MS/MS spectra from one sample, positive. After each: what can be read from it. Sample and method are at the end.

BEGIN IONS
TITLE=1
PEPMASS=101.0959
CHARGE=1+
59.049 100 C3H7O+ (C3H6 lost)
69.070 18 C5H9+ (CH4O lost)
101.096 12 C6H13O+ precursor
55.054 4 C4H7+ (C2H6O lost)
73.065 4
69.045 2
86.992 1
END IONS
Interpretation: Ion formula C6H13O+; adduct and structure open. Class: Organooxygen compounds. RT 10.1 min. Energy setting: 60.

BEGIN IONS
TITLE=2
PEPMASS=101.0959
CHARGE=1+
59.049 100 C3H7O+ (C3H6 lost)
69.070 20 C5H9+ (CH4O lost)
101.096 13 C6H13O+ precursor
73.065 2
55.054 2
END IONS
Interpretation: Ion formula C6H13O+; adduct and structure open. Class: Organooxygen compounds. RT 10.4 min. Energy setting: 60.

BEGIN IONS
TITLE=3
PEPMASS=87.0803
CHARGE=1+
55.054 100 C4H7+ (CH4O lost)
87.080 90 C5H11O+ precursor
59.049 8 C3H7O+ (C2H4 lost)
69.070 8 C5H9+ (H2O lost)
53.039 6 C4H5+ (CH6O lost)
57.070 3
72.057 1
57.034 1
END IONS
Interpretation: Ion C5H11O+, likely [M+H]+ of C5H10O; structure open. Class: Organooxygen compounds. RT 10.1 min. Energy setting: 60.
Possible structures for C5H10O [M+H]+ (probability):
- Pentanal, CCCCC=O: 6%
- 2-Pentanone, CCCC(C)=O: 5%
- Isovaleraldehyde, CC(C)CC=O: 5%
- not listed: 84%

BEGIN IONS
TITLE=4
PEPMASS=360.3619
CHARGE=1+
91.054 100 C7H7+
360.362 38 C25H46N+ precursor
58.065 26 C3H8N+
268.300 13 C18H38N+ (C7H8 lost)
65.038 6 C5H5+
57.070 1 C4H9+
END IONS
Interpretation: Cetalkonium, C25H46N, [M]+, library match (level 2). SMILES CCCCCCCCCCCCCCCC[N+](C)(C)Cc1ccccc1 Branching and double-bond position are not determined by this spectrum. Compound class: Benzene and substituted derivatives. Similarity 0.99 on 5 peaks. RT 10.2 min. Energy setting: 60.

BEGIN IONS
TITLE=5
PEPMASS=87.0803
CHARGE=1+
55.054 100 C4H7+ (CH4O lost)
87.080 85 C5H11O+ precursor
59.049 8 C3H7O+ (C2H4 lost)
69.070 6 C5H9+ (H2O lost)
53.039 6 C4H5+ (CH6O lost)
57.070 2
72.057 1
57.034 1
END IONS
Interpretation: Ion C5H11O+, likely [M+H]+ of C5H10O; structure open. Class: Organooxygen compounds. RT 10.3 min. Energy setting: 60.
Possible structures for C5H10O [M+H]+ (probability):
- Pentanal, CCCCC=O: 6%
- 2-Pentanone, CCCC(C)=O: 5%
- Isovaleraldehyde, CC(C)CC=O: 5%
- not listed: 84%

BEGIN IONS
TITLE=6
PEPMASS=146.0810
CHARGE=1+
146.081 100 C6H12NO3+ precursor
57.034 13 C3H5O+ (C3H7NO2 lost)
100.075 10 C5H10NO+ (CH2O2 lost)
86.060 7 C4H8NO+ (C2H4O2 lost)
116.071 6 C5H10NO2+ (CH2O lost)
82.065 4 C5H8N+ (CH2O2 + H2O lost)
68.049 4 C4H6N+ (C2H6O3 lost)
72.937 4
118.967 4
113.963 3
END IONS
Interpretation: Ion formula C6H12NO3+; adduct and structure open. RT 10.2 min. Energy setting: 60.
Possible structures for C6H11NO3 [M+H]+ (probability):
- OCC12COCN1COC2: 21%
- not listed: 79%

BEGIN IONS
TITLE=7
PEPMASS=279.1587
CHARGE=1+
149.023 100 C8H5O3+ (C8H18O lost)
65.038 15 C5H5+
121.028 15 C7H5O2+ (C9H18O2 lost)
84.960 8
121.039 8
176.938 4
57.070 3 C4H9+
158.928 3
130.933 3
232.928 3
END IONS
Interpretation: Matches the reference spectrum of Dibutyl phthalate. Formula C16H22O4, ion [M+H]+, structure CCCCOC(=O)c1ccccc1C(=O)OCCCC. A positional isomer or stereoisomer could give the same spectrum. (Benzenoids > Benzene and substituted derivatives). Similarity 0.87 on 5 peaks. RT 10.4 min. Energy setting: 60.

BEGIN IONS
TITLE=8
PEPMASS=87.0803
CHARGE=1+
55.054 100 C4H7+ (CH4O lost)
87.080 92 C5H11O+ precursor
59.049 8 C3H7O+ (C2H4 lost)
53.039 6 C4H5+ (CH6O lost)
69.070 5 C5H9+ (H2O lost)
57.070 2
57.034 2
72.057 1
END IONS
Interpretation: Ion formula C5H11O+; adduct and structure open. Class: Organooxygen compounds. RT 10.4 min. Energy setting: 60.

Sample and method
Mass spectrometer: Thermo Q Exactive Orbitrap
Study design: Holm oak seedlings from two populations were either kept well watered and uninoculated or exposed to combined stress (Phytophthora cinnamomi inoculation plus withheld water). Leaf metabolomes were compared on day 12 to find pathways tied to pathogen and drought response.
Run type: standard
Method: positive mode
Material: cytokinins mix
Sample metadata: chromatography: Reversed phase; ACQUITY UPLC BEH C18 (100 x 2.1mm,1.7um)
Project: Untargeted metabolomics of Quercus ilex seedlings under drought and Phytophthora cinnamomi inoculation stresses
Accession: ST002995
